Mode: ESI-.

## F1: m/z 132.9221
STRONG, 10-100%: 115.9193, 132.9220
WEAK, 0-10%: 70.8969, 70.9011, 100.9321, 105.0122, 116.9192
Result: No confident match or formula. RT = 12.2 min CE 21.5.

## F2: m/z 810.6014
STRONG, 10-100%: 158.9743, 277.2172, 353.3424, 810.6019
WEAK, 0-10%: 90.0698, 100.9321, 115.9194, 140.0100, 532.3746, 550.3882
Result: Ion formula C46H85NO8P-; adduct and structure open. Class: Glycerophospholipids. Confidence 0.98. RT = 20.1 min CE 21.5.
Annotated peaks: m/z 810.6019 C46H85NO8P- precursor | m/z 550.3882 C28H57NO7P- | m/z 353.3424 C23H45O2- | m/z 277.2172 C18H29O2-

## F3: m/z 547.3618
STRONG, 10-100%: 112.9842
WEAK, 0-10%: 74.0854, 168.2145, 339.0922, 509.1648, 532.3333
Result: No confident match or formula. RT = 15.0 min CE 21.5.

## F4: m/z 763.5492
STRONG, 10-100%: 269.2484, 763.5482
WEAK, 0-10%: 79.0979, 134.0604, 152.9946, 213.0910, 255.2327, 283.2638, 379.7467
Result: Fragments are those of a phosphatidylglycerol (or its isomer BMP). Mass fits PG 17:0_18:0, C41H81O10P, as [M-H]-. The spectrum gives chain length, not branching or attachment site. RT = 16.4 min CE 21.5.
Annotated peaks: m/z 763.5482 C41H80O10P- precursor | m/z 283.2638 C18H35O2- | m/z 269.2484 C17H33O2- | m/z 255.2327 C16H31O2- | m/z 213.0910 C14H13O2-

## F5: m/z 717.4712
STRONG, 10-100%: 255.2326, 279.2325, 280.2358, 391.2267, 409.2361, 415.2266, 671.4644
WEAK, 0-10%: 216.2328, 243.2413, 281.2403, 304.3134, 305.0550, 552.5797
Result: Ion formula C38H70O10P-; adduct and structure open. Class: Glycerophospholipids. Confidence 1.00. RT = 13.3 min CE 21.5.
Annotated peaks: m/z 671.4644 C37H68O8P- (CH2O2 lost) | m/z 409.2361 C19H38O7P- | m/z 391.2267 C26H31O3- | m/z 279.2325 C18H31O2- | m/z 255.2326 C16H31O2-

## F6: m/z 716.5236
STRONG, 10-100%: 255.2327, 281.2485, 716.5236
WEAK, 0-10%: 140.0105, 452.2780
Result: Ion C39H75NO8P-, likely [M-H]- of C39H76NO8P; structure open. Class: Glycerophospholipids. Confidence 0.98. RT = 15.1 min CE 21.5.
Annotated peaks: m/z 716.5236 C39H75NO8P- precursor | m/z 452.2780 C21H43NO7P- | m/z 281.2485 C18H33O2- | m/z 255.2327 C16H31O2-

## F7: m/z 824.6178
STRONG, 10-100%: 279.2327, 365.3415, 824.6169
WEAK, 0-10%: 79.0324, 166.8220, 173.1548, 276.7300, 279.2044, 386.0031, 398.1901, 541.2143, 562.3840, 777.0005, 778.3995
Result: Ion C47H87NO8P-, likely [M-H]- of C47H88NO8P; structure open. Class: Glycerophospholipids. Confidence 0.96. RT = 20.0 min CE 21.5.
Annotated peaks: m/z 824.6169 C47H87NO8P- precursor | m/z 365.3415 C24H45O2- | m/z 279.2327 C18H31O2-

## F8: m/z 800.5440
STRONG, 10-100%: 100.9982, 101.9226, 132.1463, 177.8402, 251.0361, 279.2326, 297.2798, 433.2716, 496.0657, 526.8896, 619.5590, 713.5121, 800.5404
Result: [M-H]- of PS 18:2_19:0, C43H80NO10P (rule-based lipid annotation). Chain lengths come from the fragments; sn-positions and double-bond positions are open. RT = 14.8 min CE 21.5.
Annotated peaks: m/z 800.5404 C43H79NO10P- precursor | m/z 713.5121 C40H74O8P- (C3H5NO2 lost) | m/z 433.2716 C22H42O6P- | m/z 297.2798 C19H37O2- | m/z 279.2326 C18H31O2-

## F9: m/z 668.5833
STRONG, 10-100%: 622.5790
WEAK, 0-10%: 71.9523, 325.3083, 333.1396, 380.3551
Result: Ion formula C40H78NO6-; adduct and structure open. Class: Sphingolipids. Confidence 1.00. RT = 18.0 min CE 21.5.
Annotated peaks: m/z 622.5790 C39H76NO4- (CH2O2 lost)

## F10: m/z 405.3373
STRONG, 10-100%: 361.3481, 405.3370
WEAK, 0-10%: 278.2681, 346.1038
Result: Ion formula C26H45O3-; adduct and structure open. Confidence 0.97. RT = 12.3 min CE 21.5.
Annotated peaks: m/z 405.3370 C26H45O3- precursor | m/z 361.3481 C25H45O- (CO2 lost)

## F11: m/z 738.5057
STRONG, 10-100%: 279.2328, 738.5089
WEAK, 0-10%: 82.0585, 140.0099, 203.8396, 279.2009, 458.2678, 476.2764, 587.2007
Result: Lipid PE 36:4 (C41H74NO8P, [M-H]-); chains and positions are not fixed. Confidence 0.97. RT = 15.6 min CE 21.5.
Annotated peaks: m/z 738.5089 C41H73NO8P- precursor | m/z 279.2328 C18H31O2-

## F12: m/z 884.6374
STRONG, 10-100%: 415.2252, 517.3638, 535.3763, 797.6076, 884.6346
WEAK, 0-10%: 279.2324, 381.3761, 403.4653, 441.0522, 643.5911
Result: Ion C49H91NO10P-, likely [M-H]- of C49H92NO10P; structure open. Class: Glycerophospholipids. Confidence 0.96. RT = 21.8 min CE 21.5.
Annotated peaks: m/z 884.6346 C49H91NO10P- precursor | m/z 797.6076 C46H86O8P- (C3H5NO2 lost) | m/z 535.3763 C28H56O7P- | m/z 415.2252 C21H36O6P- | m/z 279.2324 C18H31O2-

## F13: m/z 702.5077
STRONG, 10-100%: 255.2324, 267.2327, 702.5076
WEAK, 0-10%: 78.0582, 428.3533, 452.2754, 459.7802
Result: Ion C38H73NO8P-, likely [M-H]- of C38H74NO8P; structure open. Class: Glycerophospholipids. Confidence 0.98. RT = 14.4 min CE 21.5.
Annotated peaks: m/z 702.5076 C38H73NO8P- precursor | m/z 267.2327 C17H31O2- | m/z 255.2324 C16H31O2-

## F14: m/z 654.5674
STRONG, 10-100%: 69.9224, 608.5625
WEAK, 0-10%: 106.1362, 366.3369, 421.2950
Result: Ion formula C39H76NO6-; adduct and structure open. Confidence 0.98. RT = 16.9 min CE 21.5.
Annotated peaks: m/z 608.5625 C38H74NO4- (CH2O2 lost) | m/z 366.3369 C23H44NO2-

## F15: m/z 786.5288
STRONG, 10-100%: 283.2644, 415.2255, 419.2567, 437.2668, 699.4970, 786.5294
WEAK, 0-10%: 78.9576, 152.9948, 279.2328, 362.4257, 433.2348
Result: Ion formula C42H77NO10P-; adduct and structure open. Class: Glycerophospholipids. Confidence 1.00. RT = 14.1 min CE 21.5.
Annotated peaks: m/z 786.5294 C42H77NO10P- precursor | m/z 699.4970 C39H72O8P- (C3H5NO2 lost) | m/z 437.2668 C21H42O7P- | m/z 419.2567 C21H40O6P- | m/z 415.2255 C21H36O6P- | m/z 283.2644 C18H35O2- | m/z 279.2328 C18H31O2- | m/z 152.9948 C3H6O5P-

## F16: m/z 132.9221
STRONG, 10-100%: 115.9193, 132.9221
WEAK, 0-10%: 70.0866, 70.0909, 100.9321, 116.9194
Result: Unassigned. RT = 16.9 min CE 21.5.

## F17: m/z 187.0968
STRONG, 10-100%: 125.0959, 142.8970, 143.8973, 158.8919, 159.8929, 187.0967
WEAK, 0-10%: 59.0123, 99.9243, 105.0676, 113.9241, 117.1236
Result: Unassigned. RT = 20.6 min CE 21.5.

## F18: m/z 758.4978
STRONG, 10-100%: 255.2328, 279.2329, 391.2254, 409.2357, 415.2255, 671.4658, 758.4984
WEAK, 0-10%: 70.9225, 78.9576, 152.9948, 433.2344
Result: Ion formula C40H73NO10P-; adduct and structure open. Class: Glycerophospholipids. Confidence 1.00. RT = 12.0 min CE 21.5.
Annotated peaks: m/z 758.4984 C40H73NO10P- precursor | m/z 671.4658 C37H68O8P- (C3H5NO2 lost) | m/z 415.2255 C21H36O6P- | m/z 409.2357 C19H38O7P- | m/z 391.2254 C19H36O6P- | m/z 279.2329 C18H31O2- | m/z 255.2328 C16H31O2- | m/z 152.9948 C3H6O5P-

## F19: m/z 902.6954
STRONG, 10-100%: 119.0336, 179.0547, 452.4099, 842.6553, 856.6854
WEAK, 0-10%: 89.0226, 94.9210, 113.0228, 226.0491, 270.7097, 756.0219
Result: Lipid HexCer 43:1;O4 (C49H95NO10, [M+HCOO]-); chains and positions are not fixed. Confidence 0.96. RT = 20.5 min CE 21.5.
Annotated peaks: m/z 856.6854 C49H94NO10- (CH2O2 lost) | m/z 452.4099 C28H54NO3-

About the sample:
Organism or sample type: Solanum lycopersicum
Mass spectrometer: Thermo Q Exactive Plus Orbitrap
Study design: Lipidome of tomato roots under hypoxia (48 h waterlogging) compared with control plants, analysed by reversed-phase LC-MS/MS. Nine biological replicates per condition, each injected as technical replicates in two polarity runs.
Method: C30 reversed phase, negative mode
Extract: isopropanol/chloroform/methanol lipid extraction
Material: roots
Treatment: control (no waterlogging)
Strain: Moneymaker
Title: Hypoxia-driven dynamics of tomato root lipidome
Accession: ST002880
